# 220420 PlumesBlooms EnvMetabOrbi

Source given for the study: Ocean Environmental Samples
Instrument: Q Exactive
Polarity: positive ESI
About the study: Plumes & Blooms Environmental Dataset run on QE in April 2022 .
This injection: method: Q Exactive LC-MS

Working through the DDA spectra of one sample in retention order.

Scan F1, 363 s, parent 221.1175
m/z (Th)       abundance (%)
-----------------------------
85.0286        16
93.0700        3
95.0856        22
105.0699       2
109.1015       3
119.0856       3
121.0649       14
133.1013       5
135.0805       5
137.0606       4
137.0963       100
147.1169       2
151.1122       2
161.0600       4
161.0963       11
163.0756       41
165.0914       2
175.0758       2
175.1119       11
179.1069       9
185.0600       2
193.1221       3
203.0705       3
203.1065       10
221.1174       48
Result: Composition C13H17O3+; not identified further. (p = 1.00).
Peak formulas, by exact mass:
85.0286 C4H5O2+
95.0856 C7H11+
121.0649 C8H9O+
133.1013 C10H13+
135.0805 C9H11O+
137.0963 C9H13O+
161.0600 C10H9O2+
161.0963 C11H13O+
163.0756 C10H11O2+
175.1119 C12H15O+
179.1069 C11H15O2+
203.1065 C13H15O2+
221.1174 C13H17O3+ precursor

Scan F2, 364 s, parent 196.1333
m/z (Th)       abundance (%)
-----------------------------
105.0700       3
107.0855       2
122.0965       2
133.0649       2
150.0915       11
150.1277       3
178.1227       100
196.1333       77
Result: Composition C11H18NO2+; not identified further. (p = 1.00).
Peak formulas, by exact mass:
150.0915 C9H12NO+
178.1227 C11H16NO+
196.1333 C11H18NO2+ precursor

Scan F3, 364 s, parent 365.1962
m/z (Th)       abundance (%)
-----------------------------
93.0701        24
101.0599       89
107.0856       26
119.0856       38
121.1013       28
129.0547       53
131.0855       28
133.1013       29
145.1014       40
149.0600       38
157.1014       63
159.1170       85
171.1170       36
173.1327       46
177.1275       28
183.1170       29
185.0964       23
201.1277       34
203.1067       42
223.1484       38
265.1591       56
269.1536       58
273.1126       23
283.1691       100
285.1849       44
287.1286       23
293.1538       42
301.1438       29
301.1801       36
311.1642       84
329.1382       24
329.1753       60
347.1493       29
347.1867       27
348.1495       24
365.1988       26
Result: Composition C20H29O6+; not identified further. (p = 1.00).
Peak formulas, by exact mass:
93.0701 C7H9+
101.0599 C5H9O2+
107.0856 C8H11+
119.0856 C9H11+
121.1013 C9H13+
129.0547 C6H9O3+
131.0855 C10H11+
133.1013 C10H13+
145.1014 C11H13+
149.0600 C9H9O2+
157.1014 C12H13+
159.1170 C12H15+
171.1170 C13H15+
173.1327 C13H17+
177.1275 C12H17O+
183.1170 C14H15+
185.0964 C13H13O+
201.1277 C14H17O+
203.1067 C13H15O2+
223.1484 C17H19+
265.1591 C19H21O+
269.1536 C18H21O2+
283.1691 C19H23O2+
285.1849 C19H25O2+
287.1286 C17H19O4+
293.1538 C20H21O2+
301.1438 C18H21O4+
301.1801 C19H25O3+
311.1642 C20H23O3+
329.1753 C20H25O4+
347.1867 C20H27O5+
365.1988 C20H29O6+ precursor

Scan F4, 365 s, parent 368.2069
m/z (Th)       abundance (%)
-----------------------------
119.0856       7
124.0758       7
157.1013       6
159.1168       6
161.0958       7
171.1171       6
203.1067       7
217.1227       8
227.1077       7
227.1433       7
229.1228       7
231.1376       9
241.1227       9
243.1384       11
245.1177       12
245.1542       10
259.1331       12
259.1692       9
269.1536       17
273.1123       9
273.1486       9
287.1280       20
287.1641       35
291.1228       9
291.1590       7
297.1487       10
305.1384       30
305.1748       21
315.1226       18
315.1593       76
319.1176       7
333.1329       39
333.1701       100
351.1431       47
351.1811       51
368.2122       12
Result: Likely formula C19H26O6 ([M+NH4]+, ion C19H30NO6+). (p = 0.98).
Peak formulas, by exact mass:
119.0856 C9H11+
157.1013 C12H13+
159.1168 C12H15+
161.0958 C11H13O+
171.1171 C13H15+
203.1067 C13H15O2+
217.1227 C14H17O2+
227.1433 C16H19O+
231.1376 C15H19O2+
241.1227 C16H17O2+
243.1384 C16H19O2+
245.1542 C16H21O2+
259.1331 C16H19O3+
259.1692 C17H23O2+
269.1536 C18H21O2+
273.1123 C16H17O4+
273.1486 C17H21O3+
287.1280 C17H19O4+
287.1641 C18H23O3+
291.1228 C16H19O5+
291.1590 C17H23O4+
297.1487 C19H21O3+
305.1384 C17H21O5+
305.1748 C18H25O4+
315.1593 C19H23O4+
333.1701 C19H25O5+
351.1811 C19H27O6+

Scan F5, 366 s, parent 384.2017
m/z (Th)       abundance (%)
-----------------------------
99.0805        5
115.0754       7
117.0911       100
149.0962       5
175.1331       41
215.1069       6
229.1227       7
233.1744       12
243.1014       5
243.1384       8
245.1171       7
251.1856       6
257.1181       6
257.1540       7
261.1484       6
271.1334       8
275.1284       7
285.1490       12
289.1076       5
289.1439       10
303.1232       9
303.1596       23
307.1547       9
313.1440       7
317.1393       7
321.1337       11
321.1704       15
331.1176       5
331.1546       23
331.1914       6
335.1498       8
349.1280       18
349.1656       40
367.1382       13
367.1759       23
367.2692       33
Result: Likely formula C19H26O7 ([M+NH4]+, ion C19H30NO7+). (p = 0.99).
Peak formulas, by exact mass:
99.0805 C6H11O+
115.0754 C6H11O2+
117.0911 C6H13O2+
149.0962 C10H13O+
175.1331 C9H19O3+
233.1744 C12H25O4+
243.1384 C16H19O2+
257.1181 C16H17O3+
257.1540 C17H21O2+
261.1484 C16H21O3+
271.1334 C17H19O3+
275.1284 C16H19O4+
285.1490 C18H21O3+
289.1076 C16H17O5+
289.1439 C17H21O4+
303.1232 C17H19O5+
303.1596 C18H23O4+
307.1547 C17H23O5+
313.1440 C19H21O4+
317.1393 C18H21O5+
321.1337 C17H21O6+
321.1704 C18H25O5+
331.1546 C19H23O5+
335.1498 C18H23O6+
349.1656 C19H25O6+
367.1759 C19H27O7+

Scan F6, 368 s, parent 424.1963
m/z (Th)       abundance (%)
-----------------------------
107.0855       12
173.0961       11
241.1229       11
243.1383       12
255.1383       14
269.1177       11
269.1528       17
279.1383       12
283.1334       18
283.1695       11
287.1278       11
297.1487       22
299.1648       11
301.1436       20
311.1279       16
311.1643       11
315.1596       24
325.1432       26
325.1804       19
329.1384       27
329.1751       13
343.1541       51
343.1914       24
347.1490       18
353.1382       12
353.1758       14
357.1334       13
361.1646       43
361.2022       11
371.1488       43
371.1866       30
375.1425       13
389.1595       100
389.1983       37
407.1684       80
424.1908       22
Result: Likely formula C21H26O8 ([M+NH4]+, ion C21H30NO8+). (p = 0.95).
Peak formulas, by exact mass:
107.0855 C8H11+
173.0961 C12H13O+
241.1229 C16H17O2+
243.1383 C16H19O2+
255.1383 C17H19O2+
279.1383 C19H19O2+
283.1334 C18H19O3+
283.1695 C19H23O2+
287.1278 C17H19O4+
297.1487 C19H21O3+
299.1648 C19H23O3+
301.1436 C18H21O4+
311.1279 C19H19O4+
311.1643 C20H23O3+
315.1596 C19H23O4+
325.1432 C20H21O4+
329.1384 C19H21O5+
329.1751 C20H25O4+
343.1541 C20H23O5+
347.1490 C19H23O6+
353.1382 C21H21O5+
357.1334 C20H21O6+
361.1646 C20H25O6+
371.1488 C21H23O6+
389.1595 C21H25O7+

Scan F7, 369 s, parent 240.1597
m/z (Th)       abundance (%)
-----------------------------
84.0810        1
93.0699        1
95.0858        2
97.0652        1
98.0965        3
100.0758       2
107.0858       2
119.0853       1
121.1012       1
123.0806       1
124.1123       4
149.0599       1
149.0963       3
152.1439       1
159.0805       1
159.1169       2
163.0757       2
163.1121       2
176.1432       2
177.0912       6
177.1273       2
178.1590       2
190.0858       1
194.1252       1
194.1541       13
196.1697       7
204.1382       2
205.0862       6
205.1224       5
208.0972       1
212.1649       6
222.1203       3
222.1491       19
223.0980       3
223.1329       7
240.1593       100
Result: Composition C13H22NO3+; not identified further. (p = 1.00).
Peak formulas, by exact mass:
84.0810 C5H10N+
93.0699 C7H9+
95.0858 C7H11+
97.0652 C6H9O+
98.0965 C6H12N+
100.0758 C5H10NO+
107.0858 C8H11+
119.0853 C9H11+
121.1012 C9H13+
123.0806 C8H11O+
124.1123 C8H14N+
149.0963 C10H13O+
152.1439 C10H18N+
159.0805 C11H11O+
159.1169 C12H15+
163.0757 C10H11O2+
163.1121 C11H15O+
176.1432 C12H18N+
177.0912 C11H13O2+
177.1273 C12H17O+
178.1590 C12H20N+
194.1541 C12H20NO+
196.1697 C12H22NO+
204.1382 C13H18NO+
205.1224 C13H17O2+
212.1649 C12H22NO2+
222.1491 C13H20NO2+
223.1329 C13H19O3+
240.1593 C13H22NO3+ precursor

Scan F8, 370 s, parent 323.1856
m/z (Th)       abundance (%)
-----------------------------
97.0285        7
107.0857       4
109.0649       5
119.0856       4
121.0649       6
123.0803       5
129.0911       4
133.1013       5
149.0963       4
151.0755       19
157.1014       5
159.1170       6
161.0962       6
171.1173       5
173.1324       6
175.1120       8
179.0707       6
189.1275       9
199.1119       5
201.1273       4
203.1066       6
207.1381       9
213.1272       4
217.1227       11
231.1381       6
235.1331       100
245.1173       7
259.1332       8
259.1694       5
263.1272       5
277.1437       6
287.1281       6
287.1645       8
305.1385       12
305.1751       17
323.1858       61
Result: Composition C18H27O5+; not identified further. (p = 1.00).
Peak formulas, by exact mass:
97.0285 C5H5O2+
107.0857 C8H11+
109.0649 C7H9O+
119.0856 C9H11+
121.0649 C8H9O+
123.0803 C8H11O+
129.0911 C7H13O2+
133.1013 C10H13+
149.0963 C10H13O+
151.0755 C9H11O2+
157.1014 C12H13+
159.1170 C12H15+
161.0962 C11H13O+
171.1173 C13H15+
173.1324 C13H17+
175.1120 C12H15O+
179.0707 C10H11O3+
189.1275 C13H17O+
201.1273 C14H17O+
203.1066 C13H15O2+
207.1381 C13H19O2+
213.1272 C15H17O+
217.1227 C14H17O2+
231.1381 C15H19O2+
235.1331 C14H19O3+
245.1173 C15H17O3+
259.1332 C16H19O3+
259.1694 C17H23O2+
263.1272 C15H19O4+
277.1437 C16H21O4+
287.1645 C18H23O3+
305.1751 C18H25O4+
323.1858 C18H27O5+ precursor

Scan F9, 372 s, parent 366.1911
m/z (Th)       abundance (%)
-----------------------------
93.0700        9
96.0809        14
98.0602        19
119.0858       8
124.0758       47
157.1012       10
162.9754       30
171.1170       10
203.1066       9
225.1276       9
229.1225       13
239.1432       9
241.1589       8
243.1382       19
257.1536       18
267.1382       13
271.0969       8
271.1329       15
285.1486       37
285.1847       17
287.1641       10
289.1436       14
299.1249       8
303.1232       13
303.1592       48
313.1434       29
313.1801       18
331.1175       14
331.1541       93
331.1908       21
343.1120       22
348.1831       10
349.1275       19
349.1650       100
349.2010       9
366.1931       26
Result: Composition C19H28NO6+; not identified further. (p = 1.00).
Peak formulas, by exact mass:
93.0700 C7H9+
119.0858 C9H11+
157.1012 C12H13+
171.1170 C13H15+
203.1066 C13H15O2+
225.1276 C16H17O+
229.1225 C15H17O2+
239.1432 C17H19O+
241.1589 C17H21O+
243.1382 C16H19O2+
257.1536 C17H21O2+
267.1382 C18H19O2+
271.0969 C16H15O4+
271.1329 C17H19O3+
285.1486 C18H21O3+
287.1641 C18H23O3+
289.1436 C17H21O4+
303.1232 C17H19O5+
303.1592 C18H23O4+
313.1434 C19H21O4+
331.1541 C19H23O5+
349.1650 C19H25O6+
366.1931 C19H28NO6+ precursor

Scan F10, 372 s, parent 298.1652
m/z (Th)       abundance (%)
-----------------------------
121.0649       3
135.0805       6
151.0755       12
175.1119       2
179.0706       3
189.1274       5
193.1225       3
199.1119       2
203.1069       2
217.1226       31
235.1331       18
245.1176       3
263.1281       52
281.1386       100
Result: Likely formula C15H20O5 ([M+NH4]+, ion C15H24NO5+). (p = 1.00).
Peak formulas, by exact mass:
135.0805 C9H11O+
151.0755 C9H11O2+
189.1274 C13H17O+
217.1226 C14H17O2+
235.1331 C14H19O3+
263.1281 C15H19O4+
281.1386 C15H21O5+

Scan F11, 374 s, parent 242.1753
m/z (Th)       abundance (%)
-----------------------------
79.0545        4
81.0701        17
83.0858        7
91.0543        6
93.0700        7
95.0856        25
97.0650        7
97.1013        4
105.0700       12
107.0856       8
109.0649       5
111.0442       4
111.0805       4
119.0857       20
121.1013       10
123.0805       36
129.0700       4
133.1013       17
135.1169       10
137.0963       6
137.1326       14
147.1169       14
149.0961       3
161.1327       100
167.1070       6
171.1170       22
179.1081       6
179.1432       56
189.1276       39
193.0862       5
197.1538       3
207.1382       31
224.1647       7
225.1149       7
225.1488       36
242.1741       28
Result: Composition C13H24NO3+; not identified further. (p = 0.99).
Peak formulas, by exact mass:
79.0545 C6H7+
81.0701 C6H9+
83.0858 C6H11+
91.0543 C7H7+
93.0700 C7H9+
95.0856 C7H11+
97.0650 C6H9O+
105.0700 C8H9+
107.0856 C8H11+
109.0649 C7H9O+
111.0805 C7H11O+
119.0857 C9H11+
121.1013 C9H13+
123.0805 C8H11O+
129.0700 C10H9+
133.1013 C10H13+
135.1169 C10H15+
137.0963 C9H13O+
137.1326 C10H17+
147.1169 C11H15+
161.1327 C12H17+
167.1070 C10H15O2+
171.1170 C13H15+
179.1432 C12H19O+
189.1276 C13H17O+
207.1382 C13H19O2+
224.1647 C13H22NO2+
225.1488 C13H21O3+
242.1741 C13H24NO3+ precursor

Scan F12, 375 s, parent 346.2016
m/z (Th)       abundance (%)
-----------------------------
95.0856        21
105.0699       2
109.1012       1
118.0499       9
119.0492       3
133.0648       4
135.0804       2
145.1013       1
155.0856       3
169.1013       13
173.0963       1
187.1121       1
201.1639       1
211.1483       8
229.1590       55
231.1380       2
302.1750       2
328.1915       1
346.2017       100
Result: Composition C20H28NO4+; not identified further. (p = 1.00).
Peak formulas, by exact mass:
95.0856 C7H11+
118.0499 C4H8NO3+
119.0492 C8H7O+
133.0648 C9H9O+
135.0804 C9H11O+
155.0856 C12H11+
169.1013 C13H13+
211.1483 C16H19+
229.1590 C16H21O+
231.1380 C15H19O2+
346.2017 C20H28NO4+ precursor

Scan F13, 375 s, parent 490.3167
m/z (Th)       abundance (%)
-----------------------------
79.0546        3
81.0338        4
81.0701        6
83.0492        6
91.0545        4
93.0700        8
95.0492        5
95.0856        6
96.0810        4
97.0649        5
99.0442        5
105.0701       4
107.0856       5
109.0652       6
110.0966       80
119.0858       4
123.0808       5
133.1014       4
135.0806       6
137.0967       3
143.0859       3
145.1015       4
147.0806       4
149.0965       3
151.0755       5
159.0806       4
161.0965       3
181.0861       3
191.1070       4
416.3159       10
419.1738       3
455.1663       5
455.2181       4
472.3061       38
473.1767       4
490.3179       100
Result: Composition C28H44NO6+; not identified further. (p = 0.97).
Peak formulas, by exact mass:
79.0546 C6H7+
81.0338 C5H5O+
81.0701 C6H9+
83.0492 C5H7O+
91.0545 C7H7+
93.0700 C7H9+
95.0492 C6H7O+
95.0856 C7H11+
96.0810 C6H10N+
97.0649 C6H9O+
99.0442 C5H7O2+
105.0701 C8H9+
107.0856 C8H11+
109.0652 C7H9O+
110.0966 C7H12N+
119.0858 C9H11+
123.0808 C8H11O+
133.1014 C10H13+
135.0806 C9H11O+
137.0967 C9H13O+
143.0859 C11H11+
145.1015 C11H13+
147.0806 C10H11O+
149.0965 C10H13O+
151.0755 C9H11O2+
159.0806 C11H11O+
161.0965 C11H13O+
181.0861 C10H13O3+
191.1070 C12H15O2+
416.3159 C26H42NO3+
472.3061 C28H42NO5+
490.3179 C28H44NO6+ precursor

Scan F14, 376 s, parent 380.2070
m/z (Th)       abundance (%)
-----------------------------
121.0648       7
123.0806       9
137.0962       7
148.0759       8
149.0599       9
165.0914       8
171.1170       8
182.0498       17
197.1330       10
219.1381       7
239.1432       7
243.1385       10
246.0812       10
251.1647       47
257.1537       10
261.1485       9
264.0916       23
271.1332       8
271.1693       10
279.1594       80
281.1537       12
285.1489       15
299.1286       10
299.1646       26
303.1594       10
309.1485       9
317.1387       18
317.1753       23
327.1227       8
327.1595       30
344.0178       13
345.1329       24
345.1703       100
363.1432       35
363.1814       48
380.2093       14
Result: Likely formula C20H26O6 ([M+NH4]+, ion C20H30NO6+). (p = 0.97).
Peak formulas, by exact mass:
121.0648 C8H9O+
123.0806 C8H11O+
137.0962 C9H13O+
149.0599 C9H9O2+
165.0914 C10H13O2+
171.1170 C13H15+
197.1330 C15H17+
219.1381 C14H19O2+
239.1432 C17H19O+
243.1385 C16H19O2+
251.1647 C15H23O3+
257.1537 C17H21O2+
261.1485 C16H21O3+
271.1332 C17H19O3+
271.1693 C18H23O2+
279.1594 C16H23O4+
281.1537 C19H21O2+
285.1489 C18H21O3+
299.1286 C18H19O4+
299.1646 C19H23O3+
303.1594 C18H23O4+
309.1485 C20H21O3+
317.1387 C18H21O5+
317.1753 C19H25O4+
327.1595 C20H23O4+
345.1703 C20H25O5+
363.1814 C20H27O6+
380.2093 C20H30NO6+ precursor

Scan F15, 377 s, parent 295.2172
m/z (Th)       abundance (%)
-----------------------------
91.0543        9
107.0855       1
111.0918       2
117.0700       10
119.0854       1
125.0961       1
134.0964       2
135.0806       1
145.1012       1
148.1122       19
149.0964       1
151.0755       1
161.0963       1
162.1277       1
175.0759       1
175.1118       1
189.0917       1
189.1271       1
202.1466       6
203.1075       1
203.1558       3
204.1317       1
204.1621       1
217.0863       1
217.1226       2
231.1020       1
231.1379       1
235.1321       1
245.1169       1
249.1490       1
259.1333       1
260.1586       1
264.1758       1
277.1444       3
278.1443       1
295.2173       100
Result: Composition C20H27N2+; not identified further. (p = 0.99).
Peak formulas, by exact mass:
91.0543 C7H7+
107.0855 C8H11+
111.0918 C6H11N2+
117.0700 C9H9+
119.0854 C9H11+
134.0964 C9H12N+
148.1122 C10H14N+
162.1277 C11H16N+
202.1466 C13H18N2+•
295.2173 C20H27N2+ precursor

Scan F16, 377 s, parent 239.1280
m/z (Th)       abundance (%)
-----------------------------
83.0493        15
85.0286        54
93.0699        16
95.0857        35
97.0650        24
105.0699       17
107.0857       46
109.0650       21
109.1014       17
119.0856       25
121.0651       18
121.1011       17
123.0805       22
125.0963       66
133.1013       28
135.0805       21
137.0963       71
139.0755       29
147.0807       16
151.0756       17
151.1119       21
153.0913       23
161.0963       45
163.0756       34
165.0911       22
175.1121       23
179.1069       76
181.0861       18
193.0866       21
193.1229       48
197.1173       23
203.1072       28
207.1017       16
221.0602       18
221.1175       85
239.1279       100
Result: Composition C13H19O4+; not identified further. (p = 1.00).
Peak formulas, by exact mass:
83.0493 C5H7O+
85.0286 C4H5O2+
93.0699 C7H9+
95.0857 C7H11+
97.0650 C6H9O+
105.0699 C8H9+
107.0857 C8H11+
109.0650 C7H9O+
109.1014 C8H13+
119.0856 C9H11+
121.0651 C8H9O+
121.1011 C9H13+
123.0805 C8H11O+
125.0963 C8H13O+
133.1013 C10H13+
135.0805 C9H11O+
137.0963 C9H13O+
139.0755 C8H11O2+
147.0807 C10H11O+
151.0756 C9H11O2+
151.1119 C10H15O+
153.0913 C9H13O2+
161.0963 C11H13O+
163.0756 C10H11O2+
165.0911 C10H13O2+
175.1121 C12H15O+
179.1069 C11H15O2+
181.0861 C10H13O3+
193.0866 C11H13O3+
193.1229 C12H17O2+
197.1173 C11H17O3+
203.1072 C13H15O2+
207.1017 C12H15O3+
221.1175 C13H17O3+
239.1279 C13H19O4+ precursor

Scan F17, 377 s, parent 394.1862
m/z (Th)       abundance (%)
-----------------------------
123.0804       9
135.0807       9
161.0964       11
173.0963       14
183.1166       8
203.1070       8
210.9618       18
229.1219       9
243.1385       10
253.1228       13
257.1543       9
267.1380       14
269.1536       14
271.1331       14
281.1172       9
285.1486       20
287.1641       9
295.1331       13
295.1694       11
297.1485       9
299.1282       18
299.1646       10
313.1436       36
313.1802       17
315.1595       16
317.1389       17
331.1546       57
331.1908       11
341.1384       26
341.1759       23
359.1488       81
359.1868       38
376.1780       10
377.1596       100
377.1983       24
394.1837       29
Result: Composition C20H28NO7+; not identified further. (p = 1.00).
Peak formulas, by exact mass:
123.0804 C8H11O+
135.0807 C9H11O+
161.0964 C11H13O+
173.0963 C12H13O+
183.1166 C14H15+
203.1070 C13H15O2+
229.1219 C15H17O2+
243.1385 C16H19O2+
253.1228 C17H17O2+
257.1543 C17H21O2+
267.1380 C18H19O2+
269.1536 C18H21O2+
271.1331 C17H19O3+
281.1172 C18H17O3+
285.1486 C18H21O3+
287.1641 C18H23O3+
295.1331 C19H19O3+
297.1485 C19H21O3+
299.1282 C18H19O4+
299.1646 C19H23O3+
313.1436 C19H21O4+
315.1595 C19H23O4+
317.1389 C18H21O5+
331.1546 C19H23O5+
341.1384 C20H21O5+
359.1488 C20H23O6+
377.1596 C20H25O7+
394.1837 C20H28NO7+ precursor

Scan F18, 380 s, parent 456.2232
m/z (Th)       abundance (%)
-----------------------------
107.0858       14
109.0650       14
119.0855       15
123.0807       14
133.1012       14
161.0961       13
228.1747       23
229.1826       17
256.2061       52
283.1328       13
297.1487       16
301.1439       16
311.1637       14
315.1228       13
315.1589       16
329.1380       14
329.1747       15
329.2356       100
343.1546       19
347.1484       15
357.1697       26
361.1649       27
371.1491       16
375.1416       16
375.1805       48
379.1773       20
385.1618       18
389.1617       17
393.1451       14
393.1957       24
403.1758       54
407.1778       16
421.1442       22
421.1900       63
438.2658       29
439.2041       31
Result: Composition C22H34NO9+; not identified further. (p = 0.99).
Peak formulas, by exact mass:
107.0858 C8H11+
109.0650 C7H9O+
119.0855 C9H11+
123.0807 C8H11O+
133.1012 C10H13+
161.0961 C11H13O+
228.1747 C16H22N+
229.1826 C16H23N+•
256.2061 C18H26N+
297.1487 C19H21O3+
311.1637 C20H23O3+
315.1589 C19H23O4+
329.1380 C19H21O5+
329.1747 C20H25O4+
343.1546 C20H23O5+
347.1484 C19H23O6+
357.1697 C21H25O5+
361.1649 C20H25O6+
371.1491 C21H23O6+
375.1805 C21H27O6+
403.1758 C22H27O7+
